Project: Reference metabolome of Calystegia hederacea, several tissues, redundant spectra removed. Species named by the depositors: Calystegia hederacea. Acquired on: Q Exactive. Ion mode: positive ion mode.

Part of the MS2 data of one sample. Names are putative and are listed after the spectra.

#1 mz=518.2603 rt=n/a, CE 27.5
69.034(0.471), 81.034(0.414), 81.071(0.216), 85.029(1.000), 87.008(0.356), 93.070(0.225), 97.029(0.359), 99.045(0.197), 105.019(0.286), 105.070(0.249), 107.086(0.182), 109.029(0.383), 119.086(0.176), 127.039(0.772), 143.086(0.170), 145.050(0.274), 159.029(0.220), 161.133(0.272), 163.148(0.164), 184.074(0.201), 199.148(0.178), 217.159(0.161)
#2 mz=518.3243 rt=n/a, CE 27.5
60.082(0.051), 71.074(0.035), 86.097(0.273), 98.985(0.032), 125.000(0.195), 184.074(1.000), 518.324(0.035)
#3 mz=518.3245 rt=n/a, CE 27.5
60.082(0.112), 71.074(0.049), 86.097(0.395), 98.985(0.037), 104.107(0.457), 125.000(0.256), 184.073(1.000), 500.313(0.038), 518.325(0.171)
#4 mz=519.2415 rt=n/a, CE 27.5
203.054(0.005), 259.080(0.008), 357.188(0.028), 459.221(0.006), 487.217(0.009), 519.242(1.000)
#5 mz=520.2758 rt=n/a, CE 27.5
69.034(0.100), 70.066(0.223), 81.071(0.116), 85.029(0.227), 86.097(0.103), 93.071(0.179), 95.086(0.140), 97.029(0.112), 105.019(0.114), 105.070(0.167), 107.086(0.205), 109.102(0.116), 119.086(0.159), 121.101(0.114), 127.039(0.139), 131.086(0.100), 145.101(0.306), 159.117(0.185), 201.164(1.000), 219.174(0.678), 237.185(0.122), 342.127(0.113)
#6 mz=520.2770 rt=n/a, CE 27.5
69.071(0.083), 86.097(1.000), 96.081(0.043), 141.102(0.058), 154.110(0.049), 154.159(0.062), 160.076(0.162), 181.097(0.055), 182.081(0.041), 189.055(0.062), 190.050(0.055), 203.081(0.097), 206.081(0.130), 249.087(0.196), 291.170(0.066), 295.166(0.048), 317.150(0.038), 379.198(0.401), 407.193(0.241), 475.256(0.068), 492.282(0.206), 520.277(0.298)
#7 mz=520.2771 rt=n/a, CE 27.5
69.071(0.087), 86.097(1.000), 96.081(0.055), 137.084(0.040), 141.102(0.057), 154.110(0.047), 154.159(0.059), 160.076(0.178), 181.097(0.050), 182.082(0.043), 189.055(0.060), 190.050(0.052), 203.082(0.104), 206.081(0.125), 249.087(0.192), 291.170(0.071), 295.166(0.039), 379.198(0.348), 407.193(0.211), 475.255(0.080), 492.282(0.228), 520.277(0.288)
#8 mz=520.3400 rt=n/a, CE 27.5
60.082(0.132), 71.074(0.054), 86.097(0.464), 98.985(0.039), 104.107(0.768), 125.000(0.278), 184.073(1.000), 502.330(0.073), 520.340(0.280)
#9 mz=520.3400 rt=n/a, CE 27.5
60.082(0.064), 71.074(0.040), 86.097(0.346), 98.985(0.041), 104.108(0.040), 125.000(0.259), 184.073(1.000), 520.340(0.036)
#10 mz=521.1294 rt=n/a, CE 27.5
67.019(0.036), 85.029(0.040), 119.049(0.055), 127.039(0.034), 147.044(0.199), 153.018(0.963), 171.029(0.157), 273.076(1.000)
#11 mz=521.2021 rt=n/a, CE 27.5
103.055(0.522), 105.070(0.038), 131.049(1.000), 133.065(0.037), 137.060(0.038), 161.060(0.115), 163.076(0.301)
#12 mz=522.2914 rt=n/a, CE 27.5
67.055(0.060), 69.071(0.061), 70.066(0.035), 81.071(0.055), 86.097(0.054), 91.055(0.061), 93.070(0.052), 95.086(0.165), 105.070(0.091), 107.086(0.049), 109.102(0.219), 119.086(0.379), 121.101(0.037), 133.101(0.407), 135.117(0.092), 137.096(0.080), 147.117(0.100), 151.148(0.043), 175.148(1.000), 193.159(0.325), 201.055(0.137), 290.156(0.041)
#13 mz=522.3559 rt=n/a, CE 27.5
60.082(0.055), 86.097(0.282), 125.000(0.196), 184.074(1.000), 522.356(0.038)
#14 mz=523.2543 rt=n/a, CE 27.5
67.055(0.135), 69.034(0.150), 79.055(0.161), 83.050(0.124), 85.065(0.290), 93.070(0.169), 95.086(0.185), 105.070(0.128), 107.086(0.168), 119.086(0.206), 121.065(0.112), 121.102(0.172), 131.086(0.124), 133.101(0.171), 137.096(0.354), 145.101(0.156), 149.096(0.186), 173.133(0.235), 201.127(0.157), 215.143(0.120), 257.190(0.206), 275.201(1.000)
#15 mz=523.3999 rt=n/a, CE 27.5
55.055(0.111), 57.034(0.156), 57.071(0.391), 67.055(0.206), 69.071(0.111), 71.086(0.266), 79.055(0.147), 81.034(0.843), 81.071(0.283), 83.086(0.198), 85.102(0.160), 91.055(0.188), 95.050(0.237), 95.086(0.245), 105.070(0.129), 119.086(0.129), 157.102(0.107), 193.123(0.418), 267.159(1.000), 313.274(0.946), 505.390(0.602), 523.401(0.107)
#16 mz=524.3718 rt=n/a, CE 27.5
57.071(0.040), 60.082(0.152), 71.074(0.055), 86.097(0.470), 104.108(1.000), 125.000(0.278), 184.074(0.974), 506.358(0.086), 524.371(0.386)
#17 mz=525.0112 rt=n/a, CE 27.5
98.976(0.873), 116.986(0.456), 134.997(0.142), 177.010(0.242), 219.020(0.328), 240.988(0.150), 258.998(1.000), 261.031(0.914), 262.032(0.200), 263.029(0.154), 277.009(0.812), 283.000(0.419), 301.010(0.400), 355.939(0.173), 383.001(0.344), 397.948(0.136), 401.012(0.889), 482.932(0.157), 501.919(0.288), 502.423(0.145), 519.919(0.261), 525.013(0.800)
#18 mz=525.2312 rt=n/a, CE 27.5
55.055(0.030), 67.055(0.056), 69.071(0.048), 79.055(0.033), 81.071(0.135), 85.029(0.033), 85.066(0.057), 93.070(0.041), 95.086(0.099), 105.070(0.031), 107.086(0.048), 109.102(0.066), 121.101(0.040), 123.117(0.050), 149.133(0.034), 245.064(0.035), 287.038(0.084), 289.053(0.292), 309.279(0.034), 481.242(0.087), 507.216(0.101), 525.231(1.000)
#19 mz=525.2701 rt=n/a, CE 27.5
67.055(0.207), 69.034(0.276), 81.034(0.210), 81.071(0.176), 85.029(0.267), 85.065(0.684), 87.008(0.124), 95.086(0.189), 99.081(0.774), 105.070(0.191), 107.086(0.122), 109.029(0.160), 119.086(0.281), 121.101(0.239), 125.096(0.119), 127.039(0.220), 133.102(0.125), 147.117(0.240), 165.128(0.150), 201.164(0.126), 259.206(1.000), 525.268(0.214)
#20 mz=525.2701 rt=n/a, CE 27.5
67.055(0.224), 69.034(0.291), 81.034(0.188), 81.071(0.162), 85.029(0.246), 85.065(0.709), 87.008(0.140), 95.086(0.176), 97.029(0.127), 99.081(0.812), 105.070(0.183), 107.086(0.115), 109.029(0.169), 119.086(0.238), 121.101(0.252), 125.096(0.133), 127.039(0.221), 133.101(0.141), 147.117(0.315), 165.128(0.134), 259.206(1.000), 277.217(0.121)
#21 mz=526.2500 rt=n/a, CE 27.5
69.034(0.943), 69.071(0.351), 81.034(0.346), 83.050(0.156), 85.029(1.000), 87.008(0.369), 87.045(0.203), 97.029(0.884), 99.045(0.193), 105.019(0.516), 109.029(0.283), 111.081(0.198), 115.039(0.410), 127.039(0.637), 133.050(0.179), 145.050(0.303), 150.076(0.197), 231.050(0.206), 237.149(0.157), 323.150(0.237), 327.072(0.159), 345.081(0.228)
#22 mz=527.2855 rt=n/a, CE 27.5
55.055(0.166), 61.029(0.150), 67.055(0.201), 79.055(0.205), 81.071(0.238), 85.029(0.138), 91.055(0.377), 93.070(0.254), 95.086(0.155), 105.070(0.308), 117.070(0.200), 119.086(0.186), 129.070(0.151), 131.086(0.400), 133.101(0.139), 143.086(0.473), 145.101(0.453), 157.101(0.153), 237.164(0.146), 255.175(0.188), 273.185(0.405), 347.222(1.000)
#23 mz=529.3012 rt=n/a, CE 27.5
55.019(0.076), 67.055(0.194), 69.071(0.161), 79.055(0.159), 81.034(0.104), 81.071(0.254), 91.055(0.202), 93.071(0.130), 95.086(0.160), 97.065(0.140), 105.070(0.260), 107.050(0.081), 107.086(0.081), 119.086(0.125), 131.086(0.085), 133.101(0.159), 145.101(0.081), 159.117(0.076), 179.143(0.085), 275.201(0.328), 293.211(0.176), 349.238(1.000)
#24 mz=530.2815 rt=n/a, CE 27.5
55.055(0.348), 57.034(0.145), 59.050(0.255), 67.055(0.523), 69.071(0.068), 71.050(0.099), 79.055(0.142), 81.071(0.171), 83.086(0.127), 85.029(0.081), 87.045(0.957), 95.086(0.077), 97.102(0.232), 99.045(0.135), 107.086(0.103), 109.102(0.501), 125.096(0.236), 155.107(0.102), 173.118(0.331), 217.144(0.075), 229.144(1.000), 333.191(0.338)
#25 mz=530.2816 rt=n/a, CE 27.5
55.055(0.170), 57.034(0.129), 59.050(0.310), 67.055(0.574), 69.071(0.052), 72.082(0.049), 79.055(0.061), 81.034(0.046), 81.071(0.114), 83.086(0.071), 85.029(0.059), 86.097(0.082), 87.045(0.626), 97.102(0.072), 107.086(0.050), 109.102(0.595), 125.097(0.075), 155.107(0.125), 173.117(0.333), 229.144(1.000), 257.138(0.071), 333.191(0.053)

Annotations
1 (518.2603): Assigned ions: 127.039 C6H7O3+, 85.029 C4H5O2+. Likely formula C24H36O11 ([M+NH4]+, ion C24H40NO11+). Estimated probability 0.98.
2 (518.3243): [M+H]+ of LPC 18:3, C26H48NO7P (rule-based lipid annotation).
3 (518.3245): LPC 18:3, C26H48NO7P, [M+H]+; lysophosphatidylcholine by its class-specific fragments.
4 (519.2415): Likely formula C22H40O12 ([M+Na]+, ion C22H40NaO12+).
Chance of each structure for C22H40O12 [M+Na]+: CC(C)CCCCCCC(=O)OCC1OC(OC2OC(CO)C(O)C(O)C2O)C(O)C(O)C1O, p=4%; COC(=O)CCCCCCCCOC1OC(C)C(O)C(O)C1OC1OC(CO)C(O)C(O)C1O, p=4%; COC(=O)CCCCCCCCOC1CC(O)C(OC2OC(CO)C(O)C(O)C2O)C(CO)O1, p=3%; COC(=O)CCCCCCCCOC1OC(CO)C(O)CC1OC1OC(CO)C(O)C(O)C1O, p=3%; CCCCCCCCCC(=O)OCC1OC(OC2OC(CO)C(O)C(O)C2O)C(O)C(O)C1O, p=3%; not listed, p=83%
5 (520.2758): Assigned ions: 219.174 C15H23O+, 201.164 C15H21+, 159.117 C12H15+, 145.101 C11H13+, 107.086 C8H11+, 85.029 C4H5O2+. Composition C24H42NO11+; not identified further. Estimated probability 0.99.
6 (520.2770): Fragments: 492.282 C24H38N5O6+, 407.193 C19H27N4O6+, 379.198 C18H27N4O5+, 86.097 C5H12N+. Likely formula C25H37N5O7 ([M+H]+, ion C25H38N5O7+). Estimated probability 0.90.
7 (520.2771): Likely formula C25H37N5O7 ([M+H]+, ion C25H38N5O7+). Class: Carboxylic acids and derivatives. Estimated probability 0.90.
8 (520.3400): lysophosphatidylcholine; LPC 18:2; C26H50NO7P; [M+H]+. Double-bond position and branching are not determined.
9 (520.3400): Peaks explained: 184.073 C5H15NO4P+, 125.000 C2H6O4P+, 86.097 C5H12N+, 60.082 C3H10N+. [M+H]+ of LPC 18:2, C26H50NO7P (rule-based lipid annotation).
10 (521.1294): Fragments: 273.076 C15H13O5+, 153.018 C7H5O4+, 147.044 C9H7O2+. Composition C24H25O13+; not identified further. Estimated probability 1.00.
11 (521.2021): Peaks explained: 131.049 C9H7O+, 103.055 C8H7+. Composition C26H33O11+; not identified further. Estimated probability 1.00.
12 (522.2914): Ion formula probably C24H44NO11+.
13 (522.3559): lysophosphatidylcholine; LPC 18:1; C26H52NO7P; [M+H]+.
14 (523.2543): Composition C27H39O10+; not identified further.
15 (523.3999): Formula only (level 4): C31H54O6, [M+H]+.
16 (524.3718): LPC 18:0, C26H54NO7P, [M+H]+; lysophosphatidylcholine by its class-specific fragments.
17 (525.0112): Not annotated.
18 (525.2312): Assigned ions: 481.242 C23H38NaO9+, 289.053 C9H14NaO9+, 95.086 C7H11+, 81.071 C6H9+. Likely formula C24H38O11 ([M+Na]+, ion C24H38NaO11+). Estimated probability 0.92.
19 (525.2701): Assigned ions: 259.206 C18H27O+, 99.081 C6H11O+. Composition C27H41O10+; not identified further. Estimated probability 0.96.
20 (525.2701): Fragments: 259.206 C18H27O+, 99.081 C6H11O+. Composition C27H41O10+; not identified further. Estimated probability 0.96.
21 (526.2500): Likely formula C22H36O13 ([M+NH4]+, ion C22H40NO13+).
22 (527.2855): Composition C27H43O10+; not identified further. Estimated probability 0.96.
23 (529.3012): Composition C27H45O10+; not identified further.
Chance of each structure for C27H44O10 [M+H]+: CCC=CCC1C(=O)C=CC1CCCCCCCC(=O)OCC(O)COC1OC(CO)C(O)C(O)C1O, p=11%; not listed, p=89%
24 (530.2815): Likely formula C22H40O13 ([M+NH4]+, ion C22H44NO13+). Estimated probability 0.96.
25 (530.2816): Likely formula C22H40O13 ([M+NH4]+, ion C22H44NO13+).
